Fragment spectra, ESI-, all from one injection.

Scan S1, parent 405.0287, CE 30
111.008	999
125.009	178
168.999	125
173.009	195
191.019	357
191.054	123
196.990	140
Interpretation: C18H13O9S- fits the precursor and fragments; [M-H]- of C18H14O9S. Structure not assigned. Retention 41 s.
Peak formulas, by exact mass: 196.990 C8H5O4S-; 191.019 C6H7O7-; 173.009 C6H5O6-; 168.999 C3H5O8-; 125.009 C2H5O6-; 111.008 C5H3O3-

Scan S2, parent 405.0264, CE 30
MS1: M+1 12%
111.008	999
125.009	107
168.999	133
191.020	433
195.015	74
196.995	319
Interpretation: Unassigned. Retention 47 s.

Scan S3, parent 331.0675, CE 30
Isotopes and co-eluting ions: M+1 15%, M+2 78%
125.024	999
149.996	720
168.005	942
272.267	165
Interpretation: C13H15O10-; most likely C13H16O10 as [M-H]-. No structure assigned. Retention 54 s.
Peak formulas, by exact mass: 125.024 C6H5O3-

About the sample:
Organism: Ipomoea batatas
Acquired on: Shimadzu LCMS-9030
This injection: material: leaves; strain: Atacama; method: reversed-phase C18, negative mode, Shimadzu LCMS-9030 qTOF; extract: 80% methanol; sample source: leaves Biological Replication; chromatography: Reversed phase; Shim pack Velox C18 (100 x 2.1 mm, 2.7 um)
Title: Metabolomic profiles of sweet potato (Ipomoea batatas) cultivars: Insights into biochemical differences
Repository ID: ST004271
